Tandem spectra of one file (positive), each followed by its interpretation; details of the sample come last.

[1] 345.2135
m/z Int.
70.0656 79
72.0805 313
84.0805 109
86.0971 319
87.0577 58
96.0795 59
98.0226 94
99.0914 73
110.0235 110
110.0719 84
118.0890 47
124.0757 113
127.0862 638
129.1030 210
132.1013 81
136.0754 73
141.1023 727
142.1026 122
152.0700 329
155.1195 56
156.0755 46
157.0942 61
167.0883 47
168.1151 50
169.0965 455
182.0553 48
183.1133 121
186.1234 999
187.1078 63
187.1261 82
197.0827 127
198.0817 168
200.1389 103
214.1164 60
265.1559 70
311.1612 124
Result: Likely formula C15H28N4O5 ([M+H]+, ion C15H29N4O5+). Elutes at 3.1 min.
Assigned peaks: 70.0656 C4H8N+ | 72.0805 C4H10N+ | 84.0805 C5H10N+ | 86.0971 C5H12N+ | 99.0914 C5H11N2+ | 110.0235 C5H4NO2+ | 110.0719 C5H8N3+ | 124.0757 C7H10NO+ | 127.0862 C6H11N2O+ | 129.1030 C6H13N2O+ | 132.1013 C6H14NO2+ | 136.0754 C8H10NO+ | 141.1023 C7H13N2O+ | 152.0700 C8H10NO2+ | 169.0965 C8H13N2O2+ | 182.0553 C7H8N3O3+ | 183.1133 C9H15N2O2+ | 186.1234 C8H16N3O2+ | 187.1078 C8H15N2O3+ | 197.0827 C13H11NO+• | 200.1389 C9H18N3O2+
Possible structures for C15H28N4O5 [M+H]+ (probability): Asn-Val-Leu, CC(C)CC(NC(=O)C(NC(=O)C(N)CC(N)=O)C(C)C)C(=O)O 19% | Asn-Val-Ile, CCC(C)C(NC(=O)C(NC(=O)C(N)CC(N)=O)C(C)C)C(=O)O 5% | not listed 76%

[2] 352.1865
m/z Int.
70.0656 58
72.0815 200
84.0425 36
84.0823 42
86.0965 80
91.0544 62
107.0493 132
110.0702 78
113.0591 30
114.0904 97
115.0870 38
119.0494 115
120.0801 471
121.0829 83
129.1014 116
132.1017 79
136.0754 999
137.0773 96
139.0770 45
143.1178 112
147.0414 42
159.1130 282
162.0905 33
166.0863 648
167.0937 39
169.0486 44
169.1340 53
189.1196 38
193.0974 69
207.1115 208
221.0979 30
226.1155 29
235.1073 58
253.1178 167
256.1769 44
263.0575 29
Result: Likely formula C17H25N3O5 ([M+H]+, ion C17H26N3O5+). Elutes at 3.5 min.
Assigned peaks: 70.0656 C4H8N+ | 72.0815 C4H10N+ | 86.0965 C5H12N+ | 91.0544 C7H7+ | 107.0493 C7H7O+ | 110.0702 C5H8N3+ | 114.0904 C6H12NO+ | 119.0494 C8H7O+ | 120.0801 C8H10N+ | 129.1014 C6H13N2O+ | 132.1017 C6H14NO2+ | 136.0754 C8H10NO+ | 143.1178 C7H15N2O+ | 159.1130 C7H15N2O2+ | 166.0863 C9H12NO2+ | 169.0486 C8H9O4+ | 169.1340 C9H17N2O+ | 193.0974 C10H13N2O2+ | 207.1115 C11H15N2O2+ | 235.1073 C12H15N2O3+ | 253.1178 C12H17N2O4+ loss of C5H9NO

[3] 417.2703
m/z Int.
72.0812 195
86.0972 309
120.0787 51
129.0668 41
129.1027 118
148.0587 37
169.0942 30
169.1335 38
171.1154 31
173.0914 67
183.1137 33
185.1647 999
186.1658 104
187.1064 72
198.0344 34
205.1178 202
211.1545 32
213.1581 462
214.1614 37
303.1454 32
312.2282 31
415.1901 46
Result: Likely formula C19H36N4O6 ([M+H]+, ion C19H37N4O6+). Class: Polypeptides. Elutes at 2.9 min.
Assigned peaks: 72.0812 C4H10N+ | 86.0972 C5H12N+ | 129.1027 C6H13N2O+ | 173.0914 C7H13N2O3+ | 185.1647 C10H21N2O+ | 205.1178 C8H17N2O4+

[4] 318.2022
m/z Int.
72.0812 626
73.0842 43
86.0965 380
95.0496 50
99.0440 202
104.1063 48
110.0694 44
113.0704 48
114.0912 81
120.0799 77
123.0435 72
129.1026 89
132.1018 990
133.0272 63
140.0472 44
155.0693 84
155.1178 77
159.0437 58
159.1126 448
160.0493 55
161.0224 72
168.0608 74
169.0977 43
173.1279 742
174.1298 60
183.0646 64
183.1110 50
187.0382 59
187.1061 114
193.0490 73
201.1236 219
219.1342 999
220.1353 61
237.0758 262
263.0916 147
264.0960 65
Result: Likely formula C14H27N3O5 ([M+H]+, ion C14H28N3O5+). Elutes at 3.4 min.
Assigned peaks: 72.0812 C4H10N+ | 86.0965 C5H12N+ | 95.0496 C6H7O+ | 99.0440 C5H7O2+ | 104.1063 C5H14NO+ | 113.0704 C5H9N2O+ | 114.0912 C6H12NO+ | 120.0799 C8H10N+ | 123.0435 C7H7O2+ | 129.1026 C6H13N2O+ | 132.1018 C6H14NO2+ | 155.0693 C8H11O3+ | 155.1178 C8H15N2O+ | 159.0437 C10H7O2+ | 159.1126 C7H15N2O2+ | 161.0224 C9H5O3+ | 168.0608 C3H10N3O5+ | 169.0977 C8H13N2O2+ | 173.1279 C8H17N2O2+ | 201.1236 C9H17N2O3+ | 219.1342 C9H19N2O4+ loss of C5H9NO

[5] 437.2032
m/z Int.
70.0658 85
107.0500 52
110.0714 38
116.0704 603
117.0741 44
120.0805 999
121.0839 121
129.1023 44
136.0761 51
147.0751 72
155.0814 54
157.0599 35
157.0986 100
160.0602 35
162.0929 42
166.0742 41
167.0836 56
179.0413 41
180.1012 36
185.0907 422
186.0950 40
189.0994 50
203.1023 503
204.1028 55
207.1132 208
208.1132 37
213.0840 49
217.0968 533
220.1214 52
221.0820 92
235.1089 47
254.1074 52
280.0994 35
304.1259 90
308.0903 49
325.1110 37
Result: Likely formula C20H28N4O7 ([M+H]+, ion C20H29N4O7+). Class: Polypeptides. Elutes at 2.9 min.
Assigned peaks: 70.0658 C4H8N+ | 116.0704 C5H10NO2+ | 120.0805 C8H10N+ | 129.1023 C6H13N2O+ | 136.0761 C8H10NO+ | 155.0814 C7H11N2O2+ | 203.1023 C8H15N2O4+ | 207.1132 C11H15N2O2+ | 217.0968 C12H13N2O2+ | 221.0820 C13H9N4+ | 308.0903 C18H14NO4+
Possible structures for C20H28N4O7 [M+H]+ (probability): NC(Cc1ccccc1)C(=O)NC(CO)C(=O)NC(CO)C(=O)N1CCCC1C(=O)O (in silico) 16% | not listed 84%

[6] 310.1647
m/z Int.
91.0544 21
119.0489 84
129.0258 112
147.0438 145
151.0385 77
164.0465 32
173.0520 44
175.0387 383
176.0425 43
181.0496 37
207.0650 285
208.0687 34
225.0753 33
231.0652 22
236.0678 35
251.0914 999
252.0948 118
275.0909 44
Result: Putatively Sinapine (C16H24NO5, [M]+): COc1cc(C=CC(=O)OCC[N+](C)(C)C)cc(OC)c1O. (Cinnamic acids and derivatives). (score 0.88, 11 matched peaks). Elutes at 3.5 min.
Assigned peaks: 119.0489 C8H7O+ | 147.0438 C9H7O2+ coumaroyl acylium | 151.0385 C8H7O3+ | 207.0650 C11H11O4+ from *C(=O)C=Cc1cc(OC)c(O)c(OC)c1 | 251.0914 C13H15O5+ from *CCOC(=O)C=Cc1cc(OC)c(O)c(OC)c1

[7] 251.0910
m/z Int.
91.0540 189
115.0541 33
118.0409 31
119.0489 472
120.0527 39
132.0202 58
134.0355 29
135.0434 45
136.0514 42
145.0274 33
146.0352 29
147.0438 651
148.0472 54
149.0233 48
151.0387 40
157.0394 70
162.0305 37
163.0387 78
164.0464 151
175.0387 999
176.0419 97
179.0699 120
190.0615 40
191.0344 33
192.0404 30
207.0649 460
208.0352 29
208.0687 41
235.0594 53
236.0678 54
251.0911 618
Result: Level 3: related to the [M+H]+ ion of Sinapic acid, COc1cc(C=CC(=O)O)cc(OC)c1O, with +C2H2 (+26.0157 Da). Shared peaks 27, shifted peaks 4. Formula C13H14O5, [M+H]+. Most simply C2H2 more (two carbons and a double bond), position undetermined. Treat the relationship as a lead only. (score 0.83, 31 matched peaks). Elutes at 3.4 min.
Assigned peaks: 115.0541 C9H7+ | 119.0489 C8H7O+ | 135.0434 C8H7O2+ | 145.0274 C9H5O2+ | 147.0438 C9H7O2+ | 149.0233 C8H5O3+ | 163.0387 C9H7O3+ loss of C4H8O2 | 164.0464 C9H8O3+• | 175.0387 C10H7O3+ loss of C3H8O2 | 179.0699 C10H11O3+ loss of C3H4O2 | 207.0649 C11H11O4+ loss of C2H4O | 251.0911 C13H15O5+ (precursor)

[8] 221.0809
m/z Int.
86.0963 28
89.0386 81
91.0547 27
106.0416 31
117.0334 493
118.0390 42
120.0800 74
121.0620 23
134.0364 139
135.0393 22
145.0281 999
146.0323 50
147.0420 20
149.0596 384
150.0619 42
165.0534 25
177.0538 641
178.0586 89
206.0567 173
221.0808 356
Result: The ion is C12H13O4+. Elutes at 3.3 min.
Assigned peaks: 89.0386 C7H5+ | 117.0334 C8H5O+ | 134.0364 C8H6O2+• | 145.0281 C9H5O2+ loss of C3H8O2 | 149.0596 C9H9O2+ loss of C3H4O2 | 177.0538 C10H9O3+ loss of C2H4O | 206.0567 C11H10O4+• | 221.0808 C12H13O4+ (precursor)

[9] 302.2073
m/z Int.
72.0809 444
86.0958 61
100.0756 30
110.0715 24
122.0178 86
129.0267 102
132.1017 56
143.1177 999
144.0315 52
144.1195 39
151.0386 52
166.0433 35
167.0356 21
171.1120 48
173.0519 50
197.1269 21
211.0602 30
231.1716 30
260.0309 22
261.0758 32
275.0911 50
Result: Likely formula C14H27N3O4 ([M+H]+, ion C14H28N3O4+). Elutes at 3.2 min.
Assigned peaks: 72.0809 C4H10N+ | 86.0958 C5H12N+ | 132.1017 C6H14NO2+ | 143.1177 C7H15N2O+ | 151.0386 C8H7O3+ | 171.1120 C8H15N2O2+
Possible structures for C14H27N3O4 [M+H]+ (probability): Ala-Val-Ile, CCC(C)C(NC(=O)C(NC(=O)C(C)N)C(C)C)C(=O)O 17% | Ala-Val-Leu, CC(C)CC(NC(=O)C(NC(=O)C(C)N)C(C)C)C(=O)O 12% | not listed 71%

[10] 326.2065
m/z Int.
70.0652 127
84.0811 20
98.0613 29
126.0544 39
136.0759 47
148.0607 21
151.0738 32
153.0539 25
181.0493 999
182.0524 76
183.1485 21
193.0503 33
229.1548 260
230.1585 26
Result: Likely formula C16H27N3O4 ([M+H]+, ion C16H28N3O4+). Elutes at 3.0 min.
Assigned peaks: 70.0652 C4H8N+ | 136.0759 C8H10NO+ | 181.0493 C9H9O4+ | 229.1548 C11H21N2O3+ loss of C5H7NO
Possible structures for C16H27N3O4 [M+H]+ (probability): Pro-Pro-Ile, CCC(C)C(NC(=O)C1CCCN1C(=O)C1CCCN1)C(=O)O 45% | Pro-Pro-Leu, CC(C)CC(NC(=O)C1CCCN1C(=O)C1CCCN1)C(=O)O 5% | not listed 50%

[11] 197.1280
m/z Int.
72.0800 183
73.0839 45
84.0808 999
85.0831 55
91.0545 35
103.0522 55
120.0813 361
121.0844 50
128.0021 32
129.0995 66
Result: The ion is C10H17N2O2+. Elutes at 3.0 min.
Assigned peaks: 72.0800 C4H10N+ | 84.0808 C5H10N+ | 120.0813 C8H10N+ loss of C2H7NO2
Possible structures for C10H16N2O2 [M+H]+ (probability): N-(2-oxoazepan-3-yl)but-2-enamide, CC=CC(=O)NC1CCCCNC1=O 15% | not listed 85%

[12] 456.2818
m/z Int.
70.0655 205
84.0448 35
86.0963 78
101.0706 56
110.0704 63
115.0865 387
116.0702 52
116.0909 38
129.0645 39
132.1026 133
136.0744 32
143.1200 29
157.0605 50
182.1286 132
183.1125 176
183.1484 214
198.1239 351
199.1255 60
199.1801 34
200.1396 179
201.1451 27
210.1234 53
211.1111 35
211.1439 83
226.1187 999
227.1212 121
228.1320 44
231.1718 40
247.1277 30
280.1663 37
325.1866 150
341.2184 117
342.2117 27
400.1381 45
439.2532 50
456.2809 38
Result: Likely formula C21H37N5O6 ([M+H]+, ion C21H38N5O6+). Elutes at 3.5 min.
Assigned peaks: 70.0655 C4H8N+ | 86.0963 C5H12N+ | 101.0706 C4H9N2O+ | 110.0704 C5H8N3+ | 115.0865 C5H11N2O+ | 116.0702 C5H10NO2+ | 132.1026 C6H14NO2+ | 157.0605 C6H9N2O3+ | 182.1286 C9H16N3O+ | 183.1125 C9H15N2O2+ | 183.1484 C10H19N2O+ | 198.1239 C9H16N3O2+ | 200.1396 C9H18N3O2+ | 210.1234 C10H16N3O2+ | 211.1439 C11H19N2O2+ | 226.1187 C10H16N3O3+ | 325.1866 C15H25N4O4+ | 341.2184 C16H29N4O4+ | 439.2532 C21H35N4O6+ loss of NH3 | 456.2809 C21H38N5O6+ (precursor)
Possible structures for C21H37N5O6 [M+H]+ (probability): CC(C)CC(NC(=O)C(NC(=O)C(CCC(N)=O)NC(=O)C1CCCN1)C(C)C)C(=O)O (in silico) 8% | CCC(C)C(NC(=O)C(NC(=O)C(CCC(N)=O)NC(=O)C1CCCN1)C(C)C)C(=O)O (in silico) 7% | not listed 85%

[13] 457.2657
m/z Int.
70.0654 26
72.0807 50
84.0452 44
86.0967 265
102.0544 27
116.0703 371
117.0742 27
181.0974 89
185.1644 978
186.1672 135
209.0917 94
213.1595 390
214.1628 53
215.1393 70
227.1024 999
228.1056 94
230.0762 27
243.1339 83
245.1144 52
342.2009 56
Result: Likely formula C21H36N4O7 ([M+H]+, ion C21H37N4O7+). Elutes at 3.3 min.
Assigned peaks: 72.0807 C4H10N+ | 84.0452 C4H6NO+ | 86.0967 C5H12N+ | 116.0703 C5H10NO2+ | 181.0974 C9H13N2O2+ | 185.1644 C10H21N2O+ | 209.0917 C10H13N2O3+ | 213.1595 C11H21N2O2+ | 215.1393 C10H19N2O3+ | 227.1024 C10H15N2O4+ | 243.1339 C11H19N2O4+ | 342.2009 C16H28N3O5+
Possible structures for C21H36N4O7 [M+H]+ (probability): CC(C)CC(NC(=O)C(N)C(C)C)C(=O)NC(CCC(=O)O)C(=O)N1CCCC1C(=O)O (in silico) 8% | CCC(C)C(NC(=O)C(N)C(C)C)C(=O)NC(CCC(=O)O)C(=O)N1CCCC1C(=O)O (in silico) 5% | not listed 87%

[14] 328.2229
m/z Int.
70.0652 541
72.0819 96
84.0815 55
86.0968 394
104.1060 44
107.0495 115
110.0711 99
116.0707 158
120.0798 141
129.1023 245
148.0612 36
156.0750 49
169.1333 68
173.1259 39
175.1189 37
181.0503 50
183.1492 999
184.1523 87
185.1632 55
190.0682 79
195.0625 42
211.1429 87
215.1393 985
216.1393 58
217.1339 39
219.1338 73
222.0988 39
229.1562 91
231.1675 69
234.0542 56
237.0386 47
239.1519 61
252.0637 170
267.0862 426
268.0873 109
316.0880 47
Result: Likely formula C16H29N3O4 ([M+H]+, ion C16H30N3O4+). Elutes at 3.3 min.
Assigned peaks: 70.0652 C4H8N+ | 84.0815 C5H10N+ | 86.0968 C5H12N+ | 104.1060 C5H14NO+ | 107.0495 C7H7O+ | 110.0711 C5H8N3+ | 116.0707 C5H10NO2+ | 120.0798 C8H10N+ | 129.1023 C6H13N2O+ | 169.1333 C9H17N2O+ | 183.1492 C10H19N2O+ | 211.1429 C11H19N2O2+ | 215.1393 C10H19N2O3+ | 219.1338 C9H19N2O4+

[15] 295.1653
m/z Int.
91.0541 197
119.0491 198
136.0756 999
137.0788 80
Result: [M+H]+ of C15H22N2O4: H-Tyr-Leu-OH, CC(C)CC(NC(=O)C(N)Cc1ccc(O)cc1)C(=O)O, or an isomer much like it. Class: Carboxylic acids and derivatives. Elutes at 3.0 min.
Assigned peaks: 91.0541 C7H7+ | 119.0491 C8H7O+ | 136.0756 C8H10NO+
Possible structures for C15H22N2O4 [M+H]+ (probability): H-Tyr-Leu-OH, CC(C)CC(NC(=O)C(N)Cc1ccc(O)cc1)C(=O)O 41% | H-Tyr-Ile-OH, CCC(C)C(NC(=O)C(N)Cc1ccc(O)cc1)C(=O)O 9% | not listed 50%

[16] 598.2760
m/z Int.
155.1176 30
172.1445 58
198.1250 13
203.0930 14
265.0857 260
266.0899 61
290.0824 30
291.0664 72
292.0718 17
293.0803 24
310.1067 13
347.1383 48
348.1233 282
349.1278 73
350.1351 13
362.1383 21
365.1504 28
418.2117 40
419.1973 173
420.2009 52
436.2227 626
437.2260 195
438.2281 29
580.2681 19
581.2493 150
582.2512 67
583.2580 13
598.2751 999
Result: Likely formula C31H39N3O9 ([M+H]+, ion C31H40N3O9+). Class: Organooxygen compounds. Elutes at 3.1 min.
Assigned peaks: 155.1176 C8H15N2O+ | 172.1445 C8H18N3O+ | 265.0857 C17H13O3+ | 290.0824 C18H12NO3+ | 347.1383 C21H19N2O3+ | 348.1233 C21H18NO4+ | 365.1504 C21H21N2O4+ | 418.2117 C25H28N3O3+ | 419.1973 C25H27N2O4+ | 436.2227 C25H30N3O4+ | 581.2493 C31H37N2O9+ loss of NH3 | 598.2751 C31H40N3O9+ (precursor)
Possible structures for C31H39N3O9 [M+H]+ (probability): O=C1C=Cc2ccc(OC3OC(CO)C(O)C(O)C3O)c(c2)Oc2ccc(cc2)C=CC(=O)NCCCNCCCCN1 46% | O=C1C=Cc2ccc(cc2)Oc2cc(ccc2OC2OC(CO)C(O)C(O)C2O)C=CC(=O)NCCCNCCCCN1 (in silico) 6% | not listed 48%

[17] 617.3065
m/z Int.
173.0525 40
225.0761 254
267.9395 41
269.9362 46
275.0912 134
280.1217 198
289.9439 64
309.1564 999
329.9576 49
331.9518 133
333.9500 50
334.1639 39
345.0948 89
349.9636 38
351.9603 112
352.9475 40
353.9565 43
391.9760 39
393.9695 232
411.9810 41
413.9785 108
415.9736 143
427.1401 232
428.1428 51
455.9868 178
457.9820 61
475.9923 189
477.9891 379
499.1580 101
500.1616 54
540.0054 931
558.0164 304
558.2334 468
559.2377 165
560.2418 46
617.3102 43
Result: Unknown. Elutes at 3.0 min.

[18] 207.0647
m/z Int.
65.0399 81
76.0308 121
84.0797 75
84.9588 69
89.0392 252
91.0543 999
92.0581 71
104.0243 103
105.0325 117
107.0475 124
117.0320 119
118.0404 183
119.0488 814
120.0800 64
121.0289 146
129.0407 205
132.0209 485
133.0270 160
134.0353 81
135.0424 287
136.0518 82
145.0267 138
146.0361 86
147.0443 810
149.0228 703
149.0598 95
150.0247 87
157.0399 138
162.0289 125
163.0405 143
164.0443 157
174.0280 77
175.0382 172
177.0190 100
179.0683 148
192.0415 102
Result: The ion is C11H11O4+. Class: Cinnamic acids and derivatives. Elutes at 3.4 min.
Assigned peaks: 76.0308 C6H4+• | 89.0392 C7H5+ | 91.0543 C7H7+ | 105.0325 C7H5O+ | 118.0404 C8H6O+• | 119.0488 C8H7O+ loss of C3H4O3 | 121.0289 C7H5O2+ loss of C4H6O2 | 147.0443 C9H7O2+ loss of C2H4O2 | 149.0228 C8H5O3+ loss of C3H6O | 149.0598 C9H9O2+ loss of C2H2O2 | 175.0382 C10H7O3+ loss of CH4O | 177.0190 C9H5O4+ loss of C2H6 | 192.0415 C10H8O4+•

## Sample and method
Source given for the study: food metagenome
Mass spectrometer: maXis
Preparation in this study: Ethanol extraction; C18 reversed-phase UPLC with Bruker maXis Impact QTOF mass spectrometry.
Sample metadata: material: food; extract: ethanol; method: C18 RP-UPLC, Bruker maXis Impact QTOF
Data set: ONR - Human Diet - QTOF
